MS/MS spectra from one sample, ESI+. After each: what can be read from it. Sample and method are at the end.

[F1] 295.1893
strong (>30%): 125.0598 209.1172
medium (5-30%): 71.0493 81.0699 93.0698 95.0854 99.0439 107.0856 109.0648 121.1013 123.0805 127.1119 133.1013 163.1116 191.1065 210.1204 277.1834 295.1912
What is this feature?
Composition C17H27O4+; not identified further. tR 210 s.
Fragment ions: 71.0493 C4H7O+; 81.0699 C6H9+; 93.0698 C7H9+; 95.0854 C7H11+; 99.0439 C5H7O2+ (loss of C12H20O2); 107.0856 C8H11+ (loss of C9H16O4); 109.0648 C7H9O+ (loss of C10H18O3); 125.0598 C7H9O2+ (loss of C10H18O2); 127.1119 C8H15O+ (loss of C9H12O3); 133.1013 C10H13+ (loss of C7H14O4); 163.1116 C11H15O+ (loss of C6H12O3); 191.1065 C12H15O2+ (loss of C5H12O2); 209.1172 C12H17O3+ (loss of C5H10O); 295.1912 C17H27O4+ precursor

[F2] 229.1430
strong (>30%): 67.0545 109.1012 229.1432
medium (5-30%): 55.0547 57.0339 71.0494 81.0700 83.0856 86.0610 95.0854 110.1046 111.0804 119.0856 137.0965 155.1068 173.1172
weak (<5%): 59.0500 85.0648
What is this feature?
Composition C12H21O4+; not identified further. tR 213 s.
Fragment ions: 55.0547 C4H7+ (loss of C8H14O4); 57.0339 C3H5O+ (loss of C9H16O3); 59.0500 C3H7O+ (loss of C9H14O3); 67.0545 C5H7+ (loss of C7H14O4); 71.0494 C4H7O+ (loss of C8H14O3); 81.0700 C6H9+ (loss of C6H12O4); 83.0856 C6H11+ (loss of C6H10O4); 85.0648 C5H9O+ (loss of C7H12O3); 95.0854 C7H11+ (loss of C5H10O4); 109.1012 C8H13+ (loss of C4H8O4); 111.0804 C7H11O+ (loss of C5H10O3); 119.0856 C9H11+ (loss of C3H10O4); 137.0965 C9H13O+ (loss of C3H8O3); 155.1068 C9H15O2+ (loss of C3H6O2); 173.1172 C9H17O3+ (loss of C3H4O); 229.1432 C12H21O4+ precursor

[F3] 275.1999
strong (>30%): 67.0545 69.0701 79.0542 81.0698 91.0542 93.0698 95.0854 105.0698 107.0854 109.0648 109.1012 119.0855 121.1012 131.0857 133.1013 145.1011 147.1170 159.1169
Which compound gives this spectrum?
Not annotated. tR 213 s.

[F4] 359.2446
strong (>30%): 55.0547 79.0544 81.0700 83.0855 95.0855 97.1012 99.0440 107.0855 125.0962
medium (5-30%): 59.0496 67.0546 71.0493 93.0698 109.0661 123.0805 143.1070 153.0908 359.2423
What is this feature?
Tentative composition C19H35O6+. Another ion of the same compound would help confirm this. tR 214 s.
Fragment ions: 55.0547 C4H7+; 59.0496 C3H7O+; 67.0546 C5H7+; 71.0493 C4H7O+; 79.0544 C6H7+; 81.0700 C6H9+; 83.0855 C6H11+; 93.0698 C7H9+; 95.0855 C7H11+; 97.1012 C7H13+; 99.0440 C5H7O2+; 107.0855 C8H11+; 143.1070 C8H15O2+; 153.0908 C9H13O2+; 359.2423 C19H35O6+ precursor

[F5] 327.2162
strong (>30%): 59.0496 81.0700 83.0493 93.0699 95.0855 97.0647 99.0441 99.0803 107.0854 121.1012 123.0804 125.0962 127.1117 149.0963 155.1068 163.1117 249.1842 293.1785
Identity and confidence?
Composition C18H31O5+; not identified further. tR 215 s.
Fragment ions: 59.0496 C3H7O+; 81.0700 C6H9+; 83.0493 C5H7O+; 93.0699 C7H9+; 95.0855 C7H11+; 97.0647 C6H9O+; 99.0441 C5H7O2+; 99.0803 C6H11O+; 107.0854 C8H11+; 127.1117 C8H15O+; 149.0963 C10H13O+ (loss of C8H18O4); 155.1068 C9H15O2+ (loss of C9H16O3); 163.1117 C11H15O+ (loss of C7H16O4); 249.1842 C16H25O2+ (loss of C2H6O3)

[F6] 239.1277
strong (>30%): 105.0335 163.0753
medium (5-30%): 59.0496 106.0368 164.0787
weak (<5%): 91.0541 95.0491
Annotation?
Ion C13H19O4+, likely [M+H]+ of C13H18O4; structure open. Likely class: Benzene and substituted derivatives. tR 215 s.
Fragment ions: 59.0496 C3H7O+ (loss of C10H12O3); 105.0335 C7H5O+ (loss of C6H14O3); 163.0753 C10H11O2+ (loss of C3H8O2)

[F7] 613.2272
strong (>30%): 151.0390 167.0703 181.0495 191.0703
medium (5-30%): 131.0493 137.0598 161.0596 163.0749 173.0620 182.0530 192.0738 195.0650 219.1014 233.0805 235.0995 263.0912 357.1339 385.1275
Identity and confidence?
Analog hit: HDPP-syringaresinol | COc1cc(C(=O)C(CO)Oc2c(OC)cc(C3OCC4C(c5cc(OC)c(O)c(OC)c5)OCC34)cc2OC)cc(OC)c1O | [M+H]+ | delta -30.0106 | -CH2O. So [M+H]+ of C32H36O12. The formula is firmer than the structure. tR 217 s.
Fragment ions: 131.0493 C9H7O+; 137.0598 C8H9O2+; 151.0390 C8H7O3+; 161.0596 C10H9O2+; 163.0749 C10H11O2+; 167.0703 C9H11O3+; 181.0495 C9H9O4+; 191.0703 C11H11O3+; 195.0650 C10H11O4+; 219.1014 C13H15O3+; 233.0805 C13H13O4+; 263.0912 C14H15O5+; 357.1339 C20H21O6+; 385.1275 C21H21O7+

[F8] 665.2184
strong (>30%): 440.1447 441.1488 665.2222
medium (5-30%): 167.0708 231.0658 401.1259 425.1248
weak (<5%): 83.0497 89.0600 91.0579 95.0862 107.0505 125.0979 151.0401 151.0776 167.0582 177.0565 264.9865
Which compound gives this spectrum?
Ion C33H38NaO13+, likely [M+Na]+ of C33H38O13; structure open. Likely class: Furanoid lignans. tR 217 s.
Fragment ions: 167.0708 C9H11O3+; 231.0658 C13H11O4+; 665.2222 C33H38NaO13+ precursor
Chance of each structure for C33H38O13 [M+Na]+: 0.23 HDPP-syringaresinol, COc1cc(C(=O)C(CO)Oc2c(OC)cc(C3OCC4C(c5cc(OC)c(O)c(OC)c5)OCC34)cc2OC)cc(OC)c1O (in silico); 0.77 none of these

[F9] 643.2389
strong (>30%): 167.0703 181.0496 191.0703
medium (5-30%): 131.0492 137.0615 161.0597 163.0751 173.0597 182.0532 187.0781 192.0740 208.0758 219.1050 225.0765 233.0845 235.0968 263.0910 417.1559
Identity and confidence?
Ion C33H39O13+, likely [M+H]+ of C33H38O13; structure open. tR 217 s.
Fragment ions: 131.0492 C9H7O+; 161.0597 C10H9O2+; 163.0751 C10H11O2+; 167.0703 C9H11O3+; 173.0597 C11H9O2+; 181.0496 C9H9O4+; 191.0703 C11H11O3+; 225.0765 C11H13O5+; 235.0968 C13H15O4+; 263.0910 C14H15O5+; 417.1559 C22H25O8+

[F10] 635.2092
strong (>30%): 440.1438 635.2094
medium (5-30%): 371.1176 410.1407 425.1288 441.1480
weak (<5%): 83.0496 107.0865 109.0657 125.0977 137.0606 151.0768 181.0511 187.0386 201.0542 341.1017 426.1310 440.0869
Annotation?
Ion C32H36NaO12+, likely [M+Na]+ of C32H36O12; structure open. tR 218 s.
Fragment ions: 201.0542 C12H9O3+; 635.2094 C32H36NaO12+ precursor
Chance of each structure for C32H36O12 [M+Na]+: 0.16 COc1cc(C(=O)C(CO)Oc2c(OC)cc(C3OCC4C(c5cc(OC)c(O)c(OC)c5)OCC34)cc2OC)ccc1O (in silico); 0.84 none of these

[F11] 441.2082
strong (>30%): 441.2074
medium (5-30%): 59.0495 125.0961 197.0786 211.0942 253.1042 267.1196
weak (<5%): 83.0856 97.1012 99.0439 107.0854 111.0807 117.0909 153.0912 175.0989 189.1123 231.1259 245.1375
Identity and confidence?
Ion C20H34NaO9+, likely [M+Na]+ of C20H34O9; structure open. tR 219 s.
Fragment ions: 59.0495 C3H7O+; 83.0856 C6H11+; 97.1012 C7H13+; 99.0439 C5H7O2+; 107.0854 C8H11+; 111.0807 C7H11O+; 117.0909 C6H13O2+; 153.0912 C9H13O2+; 189.1123 C9H17O4+; 197.0786 C8H14NaO4+; 211.0942 C9H16NaO4+; 253.1042 C11H18NaO5+ (loss of C9H16O4); 267.1196 C12H20NaO5+ (loss of C8H14O4); 441.2074 C20H34NaO9+ precursor

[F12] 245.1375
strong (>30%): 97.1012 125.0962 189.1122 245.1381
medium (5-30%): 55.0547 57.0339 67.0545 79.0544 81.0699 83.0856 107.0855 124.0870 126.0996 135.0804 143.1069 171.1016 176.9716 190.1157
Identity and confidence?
Level 3: related to the [M+H]+ ion of Diethyl 2-methyl-3-oxosuccinate, CCOC(=O)C(=O)C(C)C(=O)OCC, with +C3H6 (+42.0470 Da). Ion C12H21O5+, neutral C12H20O5. Treat the relationship as a lead only. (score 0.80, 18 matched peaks). tR 221 s.
Fragment ions: 55.0547 C4H7+ (loss of C8H14O5); 57.0339 C3H5O+ (loss of C9H16O4); 67.0545 C5H7+ (loss of C7H14O5); 79.0544 C6H7+ (loss of C6H14O5); 81.0699 C6H9+ (loss of C6H12O5); 83.0856 C6H11+ (loss of C6H10O5); 97.1012 C7H13+ (loss of C5H8O5); 107.0855 C8H11+ (loss of C4H10O5); 135.0804 C9H11O+ (loss of C3H10O4); 171.1016 C9H15O3+ (loss of C3H6O2); 189.1122 C9H17O4+ (loss of C3H4O); 245.1381 C12H21O5+ precursor

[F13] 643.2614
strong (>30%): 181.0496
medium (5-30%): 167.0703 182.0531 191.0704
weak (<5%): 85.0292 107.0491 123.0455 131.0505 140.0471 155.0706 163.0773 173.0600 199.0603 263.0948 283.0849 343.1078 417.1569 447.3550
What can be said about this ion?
Composition C30H43O15+; not identified further. tR 222 s.
Fragment ions: 167.0703 C9H11O3+; 181.0496 C9H9O4+; 191.0704 C11H11O3+; 199.0603 C9H11O5+

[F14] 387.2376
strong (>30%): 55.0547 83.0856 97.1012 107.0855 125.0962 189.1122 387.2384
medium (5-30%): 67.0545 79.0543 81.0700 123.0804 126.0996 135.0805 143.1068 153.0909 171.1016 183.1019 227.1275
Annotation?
Composition C20H35O7+; not identified further. tR 223 s.
Fragment ions: 55.0547 C4H7+; 67.0545 C5H7+; 79.0543 C6H7+; 81.0700 C6H9+; 83.0856 C6H11+; 97.1012 C7H13+; 107.0855 C8H11+; 135.0805 C9H11O+; 143.1068 C8H15O2+; 153.0909 C9H13O2+; 171.1016 C9H15O3+; 183.1019 C10H15O3+; 189.1122 C9H17O4+ (loss of C11H18O3); 227.1275 C12H19O4+ (loss of C8H16O3); 387.2384 C20H35O7+ precursor

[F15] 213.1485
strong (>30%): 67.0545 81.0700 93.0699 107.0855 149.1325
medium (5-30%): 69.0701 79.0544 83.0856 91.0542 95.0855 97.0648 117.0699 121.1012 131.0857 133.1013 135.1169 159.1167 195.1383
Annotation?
Composition C12H21O3+; not identified further. tR 224 s.
Fragment ions: 67.0545 C5H7+ (loss of C7H14O3); 69.0701 C5H9+ (loss of C7H12O3); 79.0544 C6H7+ (loss of C6H14O3); 81.0700 C6H9+ (loss of C6H12O3); 83.0856 C6H11+ (loss of C6H10O3); 91.0542 C7H7+ (loss of C5H14O3); 93.0699 C7H9+ (loss of C5H12O3); 95.0855 C7H11+ (loss of C5H10O3); 97.0648 C6H9O+ (loss of C6H12O2); 107.0855 C8H11+ (loss of C4H10O3); 117.0699 C9H9+ (loss of C3H12O3); 131.0857 C10H11+ (loss of C2H10O3); 133.1013 C10H13+ (loss of C2H8O3); 135.1169 C10H15+ (loss of C2H6O3); 149.1325 C11H17+ (loss of CH2O2 + H2O); 159.1167 C12H15+ (loss of 3 H2O); 195.1383 C12H19O2+ (loss of H2O)

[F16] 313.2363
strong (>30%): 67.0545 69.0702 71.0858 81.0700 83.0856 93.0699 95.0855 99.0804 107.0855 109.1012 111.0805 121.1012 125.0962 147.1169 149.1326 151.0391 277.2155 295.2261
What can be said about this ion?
Composition C18H33O4+; not identified further. tR 225 s.
Fragment ions: 67.0545 C5H7+; 69.0702 C5H9+; 71.0858 C5H11+; 81.0700 C6H9+; 83.0856 C6H11+; 93.0699 C7H9+; 95.0855 C7H11+; 99.0804 C6H11O+; 107.0855 C8H11+; 109.1012 C8H13+; 111.0805 C7H11O+; 147.1169 C11H15+ (loss of C7H18O4); 149.1326 C11H17+ (loss of C7H16O4); 277.2155 C18H29O2+ (loss of 2 H2O); 295.2261 C18H31O3+ (loss of H2O)

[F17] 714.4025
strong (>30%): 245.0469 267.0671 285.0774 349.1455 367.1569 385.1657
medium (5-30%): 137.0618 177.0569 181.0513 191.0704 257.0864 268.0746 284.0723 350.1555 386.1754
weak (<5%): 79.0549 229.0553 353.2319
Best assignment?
Unknown. tR 226 s.

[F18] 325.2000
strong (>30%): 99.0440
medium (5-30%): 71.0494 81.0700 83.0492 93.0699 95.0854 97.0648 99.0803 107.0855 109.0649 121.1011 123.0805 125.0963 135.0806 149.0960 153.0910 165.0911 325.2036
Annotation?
Ion C18H29O5+, likely [M+H]+ of C18H28O5; structure open. tR 226 s.
Fragment ions: 71.0494 C4H7O+; 81.0700 C6H9+; 83.0492 C5H7O+; 93.0699 C7H9+; 95.0854 C7H11+; 97.0648 C6H9O+; 99.0440 C5H7O2+; 99.0803 C6H11O+; 107.0855 C8H11+; 109.0649 C7H9O+; 135.0806 C9H11O+ (loss of C9H18O4); 149.0960 C10H13O+ (loss of C8H16O4); 153.0910 C9H13O2+ (loss of C9H16O3); 165.0911 C10H13O2+ (loss of C8H16O3); 325.2036 C18H29O5+ precursor
Chance of each structure for C18H28O5 [M+H]+: 0.09 Hymeglusin, CC(=CC(=O)O)C=C(C)CC(C)CCCCC1OC(=O)C1CO; 0.05 CC12CC3OCCCC3OC1CC1OC3CCCOC3CC1O2; 0.86 none of these

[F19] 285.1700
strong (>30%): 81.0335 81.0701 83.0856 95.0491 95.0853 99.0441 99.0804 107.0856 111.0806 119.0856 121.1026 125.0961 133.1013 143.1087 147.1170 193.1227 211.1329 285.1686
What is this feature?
Composition C15H25O5+; not identified further. tR 228 s.
Fragment ions: 81.0335 C5H5O+; 81.0701 C6H9+; 83.0856 C6H11+; 95.0491 C6H7O+ (loss of C9H18O4); 95.0853 C7H11+ (loss of C8H14O5); 99.0441 C5H7O2+ (loss of C10H18O3); 99.0804 C6H11O+ (loss of C9H14O4); 107.0856 C8H11+ (loss of C7H14O5); 111.0806 C7H11O+ (loss of C8H14O4); 119.0856 C9H11+ (loss of C6H14O5); 133.1013 C10H13+ (loss of C5H12O5); 147.1170 C11H15+ (loss of C4H10O5); 193.1227 C12H17O2+ (loss of C3H8O3); 211.1329 C12H19O3+ (loss of C3H6O2); 285.1686 C15H25O5+ precursor
Chance of each structure for C15H24O5 [M+H]+: 0.11 O=C(CCCCCCCc1ccco1)OCC(O)CO (in silico); 0.10 CCC=CCC1C(=O)CCC1CC(=O)OCC(O)CO; 0.79 none of these

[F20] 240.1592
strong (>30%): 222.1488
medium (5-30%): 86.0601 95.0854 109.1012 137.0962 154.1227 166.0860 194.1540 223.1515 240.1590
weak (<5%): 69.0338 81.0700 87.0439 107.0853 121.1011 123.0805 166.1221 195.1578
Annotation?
Ion C13H22NO3+, likely [M+H]+ of C13H21NO3; structure open. tR 230 s.
Fragment ions: 81.0700 C6H9+ (loss of C7H13NO3); 86.0601 C4H8NO+ (loss of C9H14O2); 87.0439 C4H7O2+ (loss of C9H15NO); 95.0854 C7H11+ (loss of C6H11NO3); 109.1012 C8H13+ (loss of C5H9NO3); 137.0962 C9H13O+ (loss of C4H9NO2); 154.1227 C9H16NO+ (loss of C4H6O2); 166.0860 C9H12NO2+ (loss of C4H10O); 166.1221 C10H16NO+ (loss of C3H6O2); 194.1540 C12H20NO+ (loss of CH2O2); 222.1488 C13H20NO2+ (loss of H2O); 240.1590 C13H22NO3+ precursor

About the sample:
Organism: Homo sapiens
Instrument: Q Exactive
Preparation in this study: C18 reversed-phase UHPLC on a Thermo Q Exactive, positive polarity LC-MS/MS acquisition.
Method: C18 RP-UHPLC, positive mode, Q Exactive
Material: feces
Dataset: ONR HumanStudy
